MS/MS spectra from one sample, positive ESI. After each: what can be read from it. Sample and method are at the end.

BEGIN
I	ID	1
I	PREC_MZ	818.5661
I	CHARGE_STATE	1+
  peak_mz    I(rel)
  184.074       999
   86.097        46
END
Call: Ion C47H81NO8P+, likely [M+H]+ of C47H80NO8P; structure open. Class: Glycerophospholipids. Estimated probability 0.94. Observed at 7.8 min. CE 27.5.
Peaks: 86.097 C5H12N+; 184.074 C5H15NO4P+

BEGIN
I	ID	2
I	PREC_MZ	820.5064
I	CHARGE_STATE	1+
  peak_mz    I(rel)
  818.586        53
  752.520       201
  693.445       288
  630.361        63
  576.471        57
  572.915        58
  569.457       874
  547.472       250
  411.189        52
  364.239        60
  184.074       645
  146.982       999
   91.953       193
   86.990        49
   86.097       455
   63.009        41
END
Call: Not annotated. Observed at 7.6 min. CE 27.5.

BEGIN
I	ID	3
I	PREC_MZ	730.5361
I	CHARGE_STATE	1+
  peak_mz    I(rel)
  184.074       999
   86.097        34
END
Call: phosphatidylcholine; PC 32:2; C40H76NO8P; [M+H]+. Observed at 7.8 min. CE 27.5.
Peaks: 184.074 C5H15NO4P+

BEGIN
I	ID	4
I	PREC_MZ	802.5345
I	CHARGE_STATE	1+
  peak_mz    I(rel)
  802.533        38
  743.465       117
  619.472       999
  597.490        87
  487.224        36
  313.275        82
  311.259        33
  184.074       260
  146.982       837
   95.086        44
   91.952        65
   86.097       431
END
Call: Ion C44H78NNaO8P+, likely [M+Na]+ of C44H78NO8P; structure open. Class: Glycerophospholipids. Estimated probability 0.95. Observed at 7.7 min. CE 27.5.
Peaks: 86.097 C5H12N+; 95.086 C7H11+; 146.982 C2H5NaO4P+; 313.275 C19H37O3+; 743.465 C41H69NaO8P+; 802.533 C44H78NNaO8P+ (precursor)

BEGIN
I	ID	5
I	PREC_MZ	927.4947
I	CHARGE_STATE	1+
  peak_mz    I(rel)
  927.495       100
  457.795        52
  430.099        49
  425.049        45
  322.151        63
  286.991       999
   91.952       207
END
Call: Unknown. Observed at 7.5 min. CE 27.5.

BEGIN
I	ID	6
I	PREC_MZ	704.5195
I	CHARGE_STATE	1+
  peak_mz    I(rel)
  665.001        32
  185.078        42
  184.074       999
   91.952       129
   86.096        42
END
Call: PC 30:1, C38H74NO8P, [M+H]+; phosphatidylcholine by its class-specific fragments. Observed at 7.6 min. CE 27.5.
Peaks: 86.096 C5H12N+; 184.074 C5H15NO4P+

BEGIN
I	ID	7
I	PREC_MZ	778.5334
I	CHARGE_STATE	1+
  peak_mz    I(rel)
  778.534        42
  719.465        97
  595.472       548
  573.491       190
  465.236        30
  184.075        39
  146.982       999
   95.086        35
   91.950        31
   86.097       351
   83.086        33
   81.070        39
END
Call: Ion C42H78NNaO8P+, likely [M+Na]+ of C42H78NO8P; structure open. Class: Glycerophospholipids. Estimated probability 0.94. Observed at 7.8 min. CE 27.5.
Peaks: 86.097 C5H12N+; 146.982 C2H5NaO4P+; 719.465 C39H69NaO8P+; 778.534 C42H78NNaO8P+ (precursor)

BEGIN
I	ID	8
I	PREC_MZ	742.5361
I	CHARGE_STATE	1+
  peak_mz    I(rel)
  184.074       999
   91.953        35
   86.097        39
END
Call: The ion is C41H77NO8P+. Class: Glycerophospholipids. Estimated probability 1.00. Observed at 7.5 min. CE 27.5.
Peaks: 184.074 C5H15NO4P+

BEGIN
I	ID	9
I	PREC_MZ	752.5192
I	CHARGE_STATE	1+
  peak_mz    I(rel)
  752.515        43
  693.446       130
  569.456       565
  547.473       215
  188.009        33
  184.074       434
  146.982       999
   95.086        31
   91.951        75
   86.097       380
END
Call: Ion C40H76NNaO8P+, likely [M+Na]+ of C40H76NO8P; structure open. Class: Glycerophospholipids. Estimated probability 0.95. Observed at 7.6 min. CE 27.5.
Peaks: 86.097 C5H12N+; 146.982 C2H5NaO4P+; 693.446 C37H67NaO8P+; 752.515 C40H76NNaO8P+ (precursor)

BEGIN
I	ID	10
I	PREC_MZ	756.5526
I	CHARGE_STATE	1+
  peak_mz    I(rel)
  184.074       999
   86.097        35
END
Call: Ion C42H79NO8P+, likely [M+H]+ of C42H78NO8P; structure open. Class: Glycerophospholipids. Estimated probability 0.98. Observed at 7.6 min. CE 27.5.
Peaks: 184.074 C5H15NO4P+

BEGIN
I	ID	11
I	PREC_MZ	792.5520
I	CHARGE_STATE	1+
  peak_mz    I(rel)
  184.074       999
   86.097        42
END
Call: Ion formula probably C45H79NO8P+. Observed at 7.7 min. CE 27.5.
Peaks: 86.097 C5H12N+; 184.074 C5H15NO4P+

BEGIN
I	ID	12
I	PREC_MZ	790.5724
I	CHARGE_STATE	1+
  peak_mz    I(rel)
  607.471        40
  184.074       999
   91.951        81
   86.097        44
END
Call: [M+H]+ of PC O-38:7, C46H80NO7P (rule-based lipid annotation). Observed at 7.7 min. CE 27.5.
Peaks: 86.097 C5H12N+; 184.074 C5H15NO4P+

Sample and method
Organism: Mus musculus
Instrument: Thermo Q Exactive Orbitrap
Treatment: vehicle
Material: blood plasma
Medium: control diet
Run details: chromatography: Reversed phase; Thermo Acclaim C30 (150 x 2.1mm,3um); diet: ctrl; sample source: Plasma
Data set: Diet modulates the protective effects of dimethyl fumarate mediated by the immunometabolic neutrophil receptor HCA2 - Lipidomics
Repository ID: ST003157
